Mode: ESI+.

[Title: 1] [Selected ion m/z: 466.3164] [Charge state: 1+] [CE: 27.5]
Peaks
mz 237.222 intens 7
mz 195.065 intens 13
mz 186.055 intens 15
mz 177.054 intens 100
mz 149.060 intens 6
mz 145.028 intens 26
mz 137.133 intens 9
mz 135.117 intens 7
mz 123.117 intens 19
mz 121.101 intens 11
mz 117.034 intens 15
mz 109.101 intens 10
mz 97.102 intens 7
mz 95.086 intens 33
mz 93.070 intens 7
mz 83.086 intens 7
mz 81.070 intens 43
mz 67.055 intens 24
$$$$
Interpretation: Peaks explained: 177.054 C10H9O3+, 81.070 C6H9+. C26H44NO6+; most likely C26H40O6 as [M+NH4]+. No structure assigned. Estimated probability 0.97.

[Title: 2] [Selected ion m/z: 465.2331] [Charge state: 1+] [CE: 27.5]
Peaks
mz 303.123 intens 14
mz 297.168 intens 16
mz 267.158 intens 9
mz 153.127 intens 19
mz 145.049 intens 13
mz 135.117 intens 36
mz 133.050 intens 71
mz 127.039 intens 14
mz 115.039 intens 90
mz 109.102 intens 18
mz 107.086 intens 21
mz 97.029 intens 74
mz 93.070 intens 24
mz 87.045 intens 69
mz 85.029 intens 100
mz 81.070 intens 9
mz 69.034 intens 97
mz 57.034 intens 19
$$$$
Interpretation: C21H37O11+; most likely C21H36O11 as [M+H]+. No structure assigned. Estimated probability 0.91.
Possible structures for C21H36O11 [M+H]+ (probability): CC1(C)C2CCC(O)(COC3OC(COC4OCC(O)(CO)C4O)C(O)C(O)C3O)C1C2 (0.08) | CC1(C)C2CC(OC3OC(COC4OCC(O)(CO)C4O)C(O)C(O)C3O)C1(C)CC2O (0.06) | C=C(C)C1CCC(C)(O)C(OC2OC(COC3OCC(O)(CO)C3O)C(O)C(O)C2O)C1 (0.04) | not listed (0.82)

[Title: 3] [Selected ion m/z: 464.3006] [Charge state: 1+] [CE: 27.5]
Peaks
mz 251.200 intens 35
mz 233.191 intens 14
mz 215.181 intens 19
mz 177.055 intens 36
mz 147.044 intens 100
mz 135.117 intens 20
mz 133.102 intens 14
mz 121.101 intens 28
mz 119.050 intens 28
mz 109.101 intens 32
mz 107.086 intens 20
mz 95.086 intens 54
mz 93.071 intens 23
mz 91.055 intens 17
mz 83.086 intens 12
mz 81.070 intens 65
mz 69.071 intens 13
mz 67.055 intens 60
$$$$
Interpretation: C26H42NO6+; most likely C26H38O6 as [M+NH4]+. No structure assigned. Estimated probability 0.98.

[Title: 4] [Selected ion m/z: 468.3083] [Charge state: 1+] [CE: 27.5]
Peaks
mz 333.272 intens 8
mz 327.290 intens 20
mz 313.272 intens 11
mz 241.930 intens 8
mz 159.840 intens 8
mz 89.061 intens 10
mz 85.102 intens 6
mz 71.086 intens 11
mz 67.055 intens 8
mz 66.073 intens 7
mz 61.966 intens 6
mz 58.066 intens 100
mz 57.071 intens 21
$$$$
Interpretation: Composition C22H47NO7P+; not identified further. Estimated probability 0.97.

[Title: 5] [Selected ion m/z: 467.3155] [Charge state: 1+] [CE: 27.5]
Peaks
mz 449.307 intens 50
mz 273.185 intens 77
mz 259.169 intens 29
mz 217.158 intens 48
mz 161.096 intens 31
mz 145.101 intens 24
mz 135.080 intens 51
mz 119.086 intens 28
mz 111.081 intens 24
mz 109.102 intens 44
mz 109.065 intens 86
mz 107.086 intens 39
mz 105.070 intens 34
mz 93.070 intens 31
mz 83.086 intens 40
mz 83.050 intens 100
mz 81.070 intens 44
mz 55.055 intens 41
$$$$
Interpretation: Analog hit: enoxolone | CC1(C(=O)O)CCC2(C)CCC3(C)C(=CC(=O)C4C5(C)CCC(O)C(C)(C)C5CCC43C)C2C1 | [M+H-H2O]+ | delta +13.9793 | +O -H2. That gives C30H43O4+. The link is tentative.

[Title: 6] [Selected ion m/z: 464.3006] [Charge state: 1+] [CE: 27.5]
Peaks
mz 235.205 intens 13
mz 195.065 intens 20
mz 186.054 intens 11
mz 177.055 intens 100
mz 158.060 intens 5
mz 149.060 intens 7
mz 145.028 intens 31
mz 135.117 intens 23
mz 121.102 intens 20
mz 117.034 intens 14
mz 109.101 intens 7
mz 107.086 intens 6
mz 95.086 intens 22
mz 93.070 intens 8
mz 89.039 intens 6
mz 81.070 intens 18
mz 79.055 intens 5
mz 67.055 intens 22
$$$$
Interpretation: C26H42NO6+; most likely C26H38O6 as [M+NH4]+. No structure assigned. Estimated probability 0.91.

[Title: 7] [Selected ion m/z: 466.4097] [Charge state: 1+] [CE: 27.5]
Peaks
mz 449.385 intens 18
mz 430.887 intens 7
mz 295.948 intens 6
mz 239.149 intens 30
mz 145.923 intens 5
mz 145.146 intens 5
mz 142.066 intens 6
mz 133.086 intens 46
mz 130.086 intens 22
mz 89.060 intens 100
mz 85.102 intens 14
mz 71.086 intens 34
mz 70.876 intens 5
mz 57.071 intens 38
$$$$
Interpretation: Composition C25H56NO6+; not identified further. Estimated probability 0.96.

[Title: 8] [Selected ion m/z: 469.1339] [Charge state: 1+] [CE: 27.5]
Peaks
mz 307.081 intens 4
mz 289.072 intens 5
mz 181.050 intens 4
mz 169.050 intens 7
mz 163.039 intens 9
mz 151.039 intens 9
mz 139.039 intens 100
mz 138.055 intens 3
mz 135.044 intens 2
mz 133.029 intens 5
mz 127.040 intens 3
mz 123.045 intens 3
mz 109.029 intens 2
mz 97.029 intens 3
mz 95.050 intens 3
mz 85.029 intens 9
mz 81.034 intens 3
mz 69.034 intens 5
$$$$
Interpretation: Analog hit: Catechin 3-O-glucose | OCC1OC(OC2Cc3c(O)cc(O)cc3OC2c2ccc(O)c(O)c2)C(O)C(O)C1O | [M+H]+ | delta +15.9949 | +O. Ion C21H25O12+, neutral C21H24O12. The scaffold is a hypothesis. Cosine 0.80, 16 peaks.

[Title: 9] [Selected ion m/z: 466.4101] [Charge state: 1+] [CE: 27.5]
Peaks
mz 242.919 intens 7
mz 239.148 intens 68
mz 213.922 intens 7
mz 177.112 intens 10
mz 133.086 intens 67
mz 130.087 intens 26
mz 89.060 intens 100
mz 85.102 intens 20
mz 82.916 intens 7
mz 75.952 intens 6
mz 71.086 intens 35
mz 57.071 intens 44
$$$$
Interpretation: Fragment formulas: 239.148 C10H23O6+, 85.102 C6H13+, 71.086 C5H11+, 57.071 C4H9+. Composition C25H56NO6+; not identified further. Likely class: Organooxygen compounds. Estimated probability 0.96.

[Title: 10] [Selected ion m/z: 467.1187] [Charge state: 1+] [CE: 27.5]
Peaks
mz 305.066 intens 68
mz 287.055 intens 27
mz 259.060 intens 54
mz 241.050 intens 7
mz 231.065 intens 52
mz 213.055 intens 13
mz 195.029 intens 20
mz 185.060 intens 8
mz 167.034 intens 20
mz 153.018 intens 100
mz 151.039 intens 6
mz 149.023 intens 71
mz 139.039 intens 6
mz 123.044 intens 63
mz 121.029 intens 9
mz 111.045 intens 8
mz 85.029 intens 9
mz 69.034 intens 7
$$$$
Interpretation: The precursor loses C6H10O5 (an anhydrohexose) to 305.066. [M+H]+, C21H22O12, O=C1c2c(O)cc(OC3OC(CO)C(O)C(O)C3O)cc2OC(c2ccc(O)c(O)c2)C1O, Taxifolin 7-glucoside [level 2] The spectrum does not separate it from Taxifolin-3-glucoside (O=C1c2c(O)cc(O)cc2OC(c2ccc(O)c(O)c2)C1OC1OC(CO)C(O)C(O)C1O).

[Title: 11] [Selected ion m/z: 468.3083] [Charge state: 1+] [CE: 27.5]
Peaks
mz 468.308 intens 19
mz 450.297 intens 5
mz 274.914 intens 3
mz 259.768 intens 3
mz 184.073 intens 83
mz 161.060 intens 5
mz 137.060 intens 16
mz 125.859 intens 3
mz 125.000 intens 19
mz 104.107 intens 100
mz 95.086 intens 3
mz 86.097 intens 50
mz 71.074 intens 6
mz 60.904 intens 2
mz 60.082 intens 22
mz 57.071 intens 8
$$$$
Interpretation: Assigned ions: 184.073 C5H15NO4P+, 104.107 C5H14NO+. LPC 14:0, C22H46NO7P, [M+H]+; lysophosphatidylcholine by its class-specific fragments.

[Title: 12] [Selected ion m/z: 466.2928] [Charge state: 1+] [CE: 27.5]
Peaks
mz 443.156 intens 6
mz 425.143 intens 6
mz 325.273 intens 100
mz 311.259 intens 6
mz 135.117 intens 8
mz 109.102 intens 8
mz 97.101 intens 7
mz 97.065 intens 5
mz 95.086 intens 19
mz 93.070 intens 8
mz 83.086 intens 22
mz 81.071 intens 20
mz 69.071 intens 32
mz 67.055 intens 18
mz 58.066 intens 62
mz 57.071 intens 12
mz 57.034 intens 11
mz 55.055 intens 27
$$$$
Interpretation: Main product ions: 325.273 C20H37O3+, 69.071 C5H9+, 58.066 C3H8N+, 55.055 C4H7+. lysophosphatidylethanolamine; LPE 17:1; C22H44NO7P; [M+H]+.

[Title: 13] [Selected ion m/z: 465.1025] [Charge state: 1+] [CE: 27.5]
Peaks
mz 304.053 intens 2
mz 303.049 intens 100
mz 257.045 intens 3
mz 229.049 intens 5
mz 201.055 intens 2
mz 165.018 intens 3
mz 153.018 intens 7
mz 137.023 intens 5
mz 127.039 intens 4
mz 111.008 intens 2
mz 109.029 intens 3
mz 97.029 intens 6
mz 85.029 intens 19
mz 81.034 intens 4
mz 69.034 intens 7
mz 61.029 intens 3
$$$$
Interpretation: Neutral losses: C6H10O5 (an anhydrohexose) to 303.049. Level 2: Hyperoside | C21H20O12 | [M+H]+ | O=c1c(OC2OC(CO)C(O)C(O)C2O)c(-c2ccc(O)c(O)c2)oc2cc(O)cc(O)c12 Ambiguous: Isoquercitroside (O=c1c(OC2OC(C(O)CO)C(O)C2O)c(-c2ccc(O)c(O)c2)oc2cc(O)cc(O)c12) fits too.

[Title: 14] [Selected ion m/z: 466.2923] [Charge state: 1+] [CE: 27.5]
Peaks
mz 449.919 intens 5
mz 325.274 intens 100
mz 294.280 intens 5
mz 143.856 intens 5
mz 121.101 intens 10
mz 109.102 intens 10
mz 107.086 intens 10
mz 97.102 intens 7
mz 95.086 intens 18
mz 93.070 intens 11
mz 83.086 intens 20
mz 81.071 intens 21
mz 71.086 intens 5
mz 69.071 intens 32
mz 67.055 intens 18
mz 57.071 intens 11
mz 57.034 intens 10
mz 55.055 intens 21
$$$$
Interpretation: Lipid: LPE 17:1 (C22H44NO7P, [M+H]+). Double-bond position and branching are not determined.

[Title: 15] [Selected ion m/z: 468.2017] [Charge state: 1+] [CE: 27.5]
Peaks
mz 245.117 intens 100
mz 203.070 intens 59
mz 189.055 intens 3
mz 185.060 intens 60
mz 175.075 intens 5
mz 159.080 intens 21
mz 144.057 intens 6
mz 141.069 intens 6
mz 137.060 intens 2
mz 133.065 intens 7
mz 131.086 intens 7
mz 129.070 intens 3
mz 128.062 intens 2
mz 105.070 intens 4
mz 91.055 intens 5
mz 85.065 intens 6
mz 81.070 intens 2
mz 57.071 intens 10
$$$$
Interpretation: Tentative composition C26H30NO7+. Estimated probability 0.61.

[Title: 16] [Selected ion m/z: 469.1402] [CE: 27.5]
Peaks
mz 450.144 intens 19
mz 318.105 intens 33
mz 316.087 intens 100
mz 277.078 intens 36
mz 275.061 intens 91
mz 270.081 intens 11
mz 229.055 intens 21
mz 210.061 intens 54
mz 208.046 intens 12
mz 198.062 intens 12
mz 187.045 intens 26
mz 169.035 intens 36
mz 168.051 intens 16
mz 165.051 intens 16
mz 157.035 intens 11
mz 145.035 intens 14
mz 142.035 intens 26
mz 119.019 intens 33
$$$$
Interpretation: Not annotated.

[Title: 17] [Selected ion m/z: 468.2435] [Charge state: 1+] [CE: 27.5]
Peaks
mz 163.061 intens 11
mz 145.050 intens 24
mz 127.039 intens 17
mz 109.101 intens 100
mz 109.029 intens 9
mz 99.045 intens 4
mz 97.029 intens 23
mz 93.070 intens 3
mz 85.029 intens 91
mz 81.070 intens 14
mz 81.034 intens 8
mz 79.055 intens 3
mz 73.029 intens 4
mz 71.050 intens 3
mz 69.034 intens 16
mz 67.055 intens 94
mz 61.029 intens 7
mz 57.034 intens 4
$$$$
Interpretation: Peaks explained: 109.101 C8H13+, 67.055 C5H7+. C20H38NO11+; most likely C20H34O11 as [M+NH4]+. No structure assigned. Estimated probability 0.99.

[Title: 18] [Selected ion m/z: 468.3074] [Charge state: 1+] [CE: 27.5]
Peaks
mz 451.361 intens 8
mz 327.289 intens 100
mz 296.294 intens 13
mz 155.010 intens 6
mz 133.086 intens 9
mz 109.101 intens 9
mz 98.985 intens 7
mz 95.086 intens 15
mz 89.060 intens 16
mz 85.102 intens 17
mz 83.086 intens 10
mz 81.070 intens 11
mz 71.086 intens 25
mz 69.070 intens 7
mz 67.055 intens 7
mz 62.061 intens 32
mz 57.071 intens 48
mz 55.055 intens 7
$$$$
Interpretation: LPE 17:0, C22H46NO7P, [M+H]+; lysophosphatidylethanolamine by its class-specific fragments.

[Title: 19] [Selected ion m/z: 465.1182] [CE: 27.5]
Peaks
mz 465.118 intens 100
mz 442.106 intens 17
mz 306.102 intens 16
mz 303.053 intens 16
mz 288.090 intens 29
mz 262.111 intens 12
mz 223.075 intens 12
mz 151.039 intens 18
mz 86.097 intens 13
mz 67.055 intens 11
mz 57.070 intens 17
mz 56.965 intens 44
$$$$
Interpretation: Not annotated.

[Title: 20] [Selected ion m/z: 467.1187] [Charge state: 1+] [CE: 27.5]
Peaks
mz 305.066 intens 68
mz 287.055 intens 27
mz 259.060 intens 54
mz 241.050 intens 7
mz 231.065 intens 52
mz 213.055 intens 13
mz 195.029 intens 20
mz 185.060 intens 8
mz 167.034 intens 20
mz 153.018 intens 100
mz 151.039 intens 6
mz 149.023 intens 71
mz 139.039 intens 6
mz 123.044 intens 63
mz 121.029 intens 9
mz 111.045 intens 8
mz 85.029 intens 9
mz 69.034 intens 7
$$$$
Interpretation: [M+H]+ of Taxifolin 7-glucoside (C21H22O12); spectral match. O=C1c2c(O)cc(OC3OC(CO)C(O)C(O)C3O)cc2OC(c2ccc(O)c(O)c2)C1O The isomer Taxifolin-3-glucoside (O=C1c2c(O)cc(O)cc2OC(c2ccc(O)c(O)c2)C1OC1OC(CO)C(O)C(O)C1O) fits about as well.

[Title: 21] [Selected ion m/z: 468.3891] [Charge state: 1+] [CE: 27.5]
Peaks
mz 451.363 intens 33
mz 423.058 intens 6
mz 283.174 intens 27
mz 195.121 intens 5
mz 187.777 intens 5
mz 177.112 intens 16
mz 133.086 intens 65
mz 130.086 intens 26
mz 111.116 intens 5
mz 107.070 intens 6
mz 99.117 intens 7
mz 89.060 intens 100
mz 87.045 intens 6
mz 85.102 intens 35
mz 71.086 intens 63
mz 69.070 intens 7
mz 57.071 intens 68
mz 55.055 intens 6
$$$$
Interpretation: Fragment formulas: 71.086 C5H11+, 57.071 C4H9+. Composition C24H54NO7+; not identified further. Estimated probability 1.00.

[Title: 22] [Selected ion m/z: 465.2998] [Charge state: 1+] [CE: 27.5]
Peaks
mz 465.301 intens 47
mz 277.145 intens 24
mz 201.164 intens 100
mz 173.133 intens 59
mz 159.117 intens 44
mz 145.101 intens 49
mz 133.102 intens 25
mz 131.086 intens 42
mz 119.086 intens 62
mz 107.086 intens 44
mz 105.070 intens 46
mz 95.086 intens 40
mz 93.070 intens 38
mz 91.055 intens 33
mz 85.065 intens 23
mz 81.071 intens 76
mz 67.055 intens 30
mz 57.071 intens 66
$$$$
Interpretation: Assigned ions: 201.164 C15H21+, 81.071 C6H9+, 57.071 C4H9+. Composition C30H41O4+; not identified further. Estimated probability 0.93.

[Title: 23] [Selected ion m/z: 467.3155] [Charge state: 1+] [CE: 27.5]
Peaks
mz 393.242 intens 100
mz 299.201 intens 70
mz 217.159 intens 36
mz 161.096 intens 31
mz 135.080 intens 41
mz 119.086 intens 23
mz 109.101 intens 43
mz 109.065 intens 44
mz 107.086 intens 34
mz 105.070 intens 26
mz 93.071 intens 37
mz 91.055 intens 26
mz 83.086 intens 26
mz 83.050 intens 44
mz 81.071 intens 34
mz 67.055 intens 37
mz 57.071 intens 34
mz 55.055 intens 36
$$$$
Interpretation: Peaks explained: 393.242 C26H33O3+, 299.201 C20H27O2+, 109.065 C7H9O+, 83.050 C5H7O+. Composition C30H43O4+; not identified further. Estimated probability 0.98.

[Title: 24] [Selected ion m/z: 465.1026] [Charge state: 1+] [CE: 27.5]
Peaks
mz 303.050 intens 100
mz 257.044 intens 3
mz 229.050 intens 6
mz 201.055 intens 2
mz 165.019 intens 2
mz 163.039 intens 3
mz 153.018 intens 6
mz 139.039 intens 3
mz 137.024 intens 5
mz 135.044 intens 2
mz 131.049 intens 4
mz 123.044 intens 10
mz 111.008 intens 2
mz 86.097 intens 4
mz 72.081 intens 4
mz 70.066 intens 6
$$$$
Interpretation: Peaks explained: 303.050 C15H11O7+, 153.018 C7H5O4+, 123.044 C7H7O2+. Composition C21H21O12+; not identified further. Likely class: Flavonoids. Estimated probability 1.00.

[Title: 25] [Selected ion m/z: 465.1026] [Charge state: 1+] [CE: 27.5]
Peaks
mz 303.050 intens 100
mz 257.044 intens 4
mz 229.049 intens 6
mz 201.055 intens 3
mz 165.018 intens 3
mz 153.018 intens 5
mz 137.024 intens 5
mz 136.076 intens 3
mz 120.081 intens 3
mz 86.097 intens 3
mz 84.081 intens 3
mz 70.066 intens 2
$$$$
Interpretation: Composition C21H21O12+; not identified further. Estimated probability 1.00.

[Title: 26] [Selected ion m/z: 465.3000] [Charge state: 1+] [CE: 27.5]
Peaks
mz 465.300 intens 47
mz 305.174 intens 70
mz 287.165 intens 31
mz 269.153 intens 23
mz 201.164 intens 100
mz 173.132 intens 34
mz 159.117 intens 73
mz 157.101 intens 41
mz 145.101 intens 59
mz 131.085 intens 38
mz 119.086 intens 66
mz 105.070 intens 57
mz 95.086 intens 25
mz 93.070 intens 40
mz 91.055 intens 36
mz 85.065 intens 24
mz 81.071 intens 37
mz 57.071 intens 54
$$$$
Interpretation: Composition C30H41O4+; not identified further. Estimated probability 0.93.

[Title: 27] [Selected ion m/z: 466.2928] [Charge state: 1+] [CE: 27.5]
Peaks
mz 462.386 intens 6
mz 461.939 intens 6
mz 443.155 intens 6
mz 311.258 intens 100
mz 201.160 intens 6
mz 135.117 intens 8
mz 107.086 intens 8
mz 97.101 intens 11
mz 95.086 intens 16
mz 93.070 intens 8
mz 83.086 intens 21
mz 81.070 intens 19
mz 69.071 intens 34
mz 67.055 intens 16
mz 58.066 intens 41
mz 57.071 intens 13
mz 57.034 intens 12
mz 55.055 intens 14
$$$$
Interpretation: Lipid LPE 17:1 (C22H44NO7P, [M+H]+); chains and positions are not fixed. Estimated probability 0.90.

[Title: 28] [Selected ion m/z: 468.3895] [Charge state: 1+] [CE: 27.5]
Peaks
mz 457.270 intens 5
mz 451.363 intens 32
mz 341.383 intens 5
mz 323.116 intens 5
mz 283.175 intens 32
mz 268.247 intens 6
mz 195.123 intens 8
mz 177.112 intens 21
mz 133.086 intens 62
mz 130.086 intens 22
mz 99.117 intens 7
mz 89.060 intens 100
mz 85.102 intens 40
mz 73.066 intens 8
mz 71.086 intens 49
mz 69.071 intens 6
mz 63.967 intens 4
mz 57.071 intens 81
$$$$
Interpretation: Fragment formulas: 451.363 C24H51O7+, 283.175 C12H27O7+, 85.102 C6H13+, 73.066 C4H9O+, 71.086 C5H11+, 57.071 C4H9+. Composition C24H54NO7+; not identified further. Estimated probability 1.00.

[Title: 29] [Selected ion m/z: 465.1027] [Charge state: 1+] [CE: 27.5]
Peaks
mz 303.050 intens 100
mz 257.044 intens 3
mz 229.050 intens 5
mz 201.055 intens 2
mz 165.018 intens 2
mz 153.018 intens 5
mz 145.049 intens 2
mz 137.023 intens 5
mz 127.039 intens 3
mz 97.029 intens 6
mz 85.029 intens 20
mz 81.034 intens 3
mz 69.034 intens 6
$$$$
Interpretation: Hyperoside, C21H20O12, [M+H]+, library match (level 2). SMILES O=c1c(OC2OC(CO)C(O)C(O)C2O)c(-c2ccc(O)c(O)c2)oc2cc(O)cc(O)c12 Could also be Isoquercitroside (O=c1c(OC2OC(C(O)CO)C(O)C2O)c(-c2ccc(O)c(O)c2)oc2cc(O)cc(O)c12).

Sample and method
Species named by the depositors: Ginkgo biloba
Acquired on: Q Exactive
Dataset: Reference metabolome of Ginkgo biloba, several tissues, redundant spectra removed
